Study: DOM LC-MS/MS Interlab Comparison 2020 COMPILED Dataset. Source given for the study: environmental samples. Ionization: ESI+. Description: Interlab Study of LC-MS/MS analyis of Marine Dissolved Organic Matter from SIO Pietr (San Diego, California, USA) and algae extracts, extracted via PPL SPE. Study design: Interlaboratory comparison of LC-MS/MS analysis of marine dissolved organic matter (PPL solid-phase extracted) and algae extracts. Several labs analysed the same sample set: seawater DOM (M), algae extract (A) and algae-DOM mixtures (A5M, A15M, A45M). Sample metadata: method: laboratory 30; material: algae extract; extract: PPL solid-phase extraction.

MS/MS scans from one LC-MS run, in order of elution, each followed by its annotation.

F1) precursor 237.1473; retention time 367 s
93.0693 3 C7H9+ (loss of C7H12O3)
99.0435 3 C5H7O2+ (loss of C9H14O)
107.0848 2 C8H11+ (loss of C6H10O3)
109.0642 2 C7H9O+ (loss of C7H12O2)
121.0641 4 C8H9O+ (loss of C6H12O2)
131.0848 2 C10H11+ (loss of C4H10O3)
135.0799 3 C9H11O+ (loss of C5H10O2)
137.0591 3 C8H9O2+ (loss of C6H12O)
139.0746 4 C8H11O2+ (loss of C6H10O)
151.0746 2 C9H11O2+ (loss of C5H10O)
153.0903 2 C9H13O2+ (loss of C5H8O)
159.1160 19 C12H15+ (loss of C2H6O3)
163.0744 7 C10H11O2+ (loss of C4H10O)
173.1315 2 C13H17+ (loss of CH2O2 + H2O)
177.1264 6 C12H17O+ (loss of C2H4O2)
181.0849 13 C10H13O3+ (loss of C4H8)
219.1361 8 C14H19O2+ (loss of H2O)
237.1470 100 C14H21O3+ precursor
Which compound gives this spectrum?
C14H21O3+; most likely C14H20O3 as [M+H]+. No structure assigned.

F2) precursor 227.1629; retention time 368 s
69.0696 5 C5H9+ (loss of C8H14O3)
71.0488 7 C4H7O+ (loss of C9H16O2)
83.0487 4
85.0643 5 C5H9O+ (loss of C8H14O2)
93.0694 6 C7H9+ (loss of C6H14O3)
97.0643 3
107.0849 9 C8H11+ (loss of C5H12O3)
109.1006 100 C8H13+ (loss of C5H10O3)
121.1005 12 C9H13+ (loss of C4H10O3)
127.1111 20 C8H15O+ (loss of C5H8O2)
133.1005 17 C10H13+ (loss of C3H10O3)
135.0797 4
147.1160 4
149.1317 21 C11H17+ (loss of C2H6O3)
151.1111 4 C10H15O+ (loss of C3H8O2)
173.1316 10 C13H17+ (loss of 3 H2O)
191.1420 16 C13H19O+ (loss of 2 H2O)
209.1523 7 C13H21O2+ (loss of H2O)
Best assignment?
C13H23O3+; most likely C13H22O3 as [M+H]+. No structure assigned.

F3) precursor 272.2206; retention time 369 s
84.9592 51
86.0596 22 C4H8NO+ (loss of C11H22O2)
86.0961 14 C5H12N+ (loss of C10H18O3)
95.0851 16 C7H11+ (loss of C8H19NO3)
100.1115 15 C6H14N+ (loss of C9H16O3)
109.1007 37 C8H13+ (loss of C7H17NO3)
127.0381 13 C6H7O3+ (loss of C9H23N)
127.1109 13 C8H15O+ (loss of C7H15NO2)
140.1062 24 C8H14NO+ (loss of C7H16O2)
172.1322 100 C9H18NO2+ (loss of C6H12O)
174.8993 38
192.9097 45
209.1528 24 C13H21O2+ (loss of C2H9NO)
220.9047 28
238.9150 14
240.1580 26
248.8992 49
266.9100 26
What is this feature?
Composition C15H30NO3+; not identified further.

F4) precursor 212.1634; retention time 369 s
67.0540 13 C5H7+ (loss of C7H15NO2)
69.0696 25 C5H9+ (loss of C7H13NO2)
81.0695 23 C6H9+ (loss of C6H13NO2)
83.0851 36 C6H11+ (loss of C6H11NO2)
93.0694 20 C7H9+ (loss of C5H13NO2)
95.0850 10 C7H11+ (loss of C5H11NO2)
97.0643 12 C6H9O+ (loss of C6H13NO)
100.0751 10
107.0850 17 C8H11+ (loss of C4H11NO2)
109.1006 8 C8H13+ (loss of C4H9NO2)
111.0798 12 C7H11O+ (loss of C5H11NO)
114.0908 8 C6H12NO+ (loss of C6H10O)
121.1005 12 C9H13+ (loss of C3H9NO2)
149.1317 55 C11H17+ (loss of CH5NO2)
166.1581 71 C11H20N+ (loss of CH2O2)
167.1422 22 C11H19O+ (loss of CH3NO)
184.1687 16
212.1630 100 C12H22NO2+ precursor
What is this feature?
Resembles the [M+H-H2O]+ spectrum of Dodecanedioic acid (O=C(O)CCCCCCCCCCC(=O)O, m/z 213.1485); the precursor differs by +HN -O. That gives C12H22NO2+. The scaffold is a hypothesis.

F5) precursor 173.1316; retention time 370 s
81.0694 1 C6H9+ (loss of C7H8)
90.9028 1
105.0693 1 C8H9+ (loss of C5H8)
119.0850 4 C9H11+ (loss of C4H6)
122.0187 5
131.0849 19 C10H11+ (loss of C3H6)
131.9292 3
132.0029 2
142.0638 2
143.0849 2 C11H11+ (loss of C2H6)
144.0926 2 C11H12+•
145.1004 12 C11H13+ (loss of C2H4)
149.9397 5
150.0134 10
151.0690 4
158.1082 11 C12H14+•
171.1156 1
173.1316 100 C13H17+ precursor
Which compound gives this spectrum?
Composition C13H17+; not identified further.
Ranked candidates: 4,6,7-trimethyl-1,2,3,4-tetrahydronaphthalen-1-ol, Cc1cc2c(cc1C)C(O)CCC2C as [M+H-H2O]+ 5% | 2,2,4,7-tetramethyl-1,3-dihydroinden-1-ol, Cc1ccc(C)c2c1CC(C)(C)C2O as [M+H-H2O]+ 4% | 1,1,6-Trimethyl-1,2-dihydronaphthalene, Cc1ccc2c(c1)C=CCC2(C)C as [M+H]+ 3% | none of these 88%
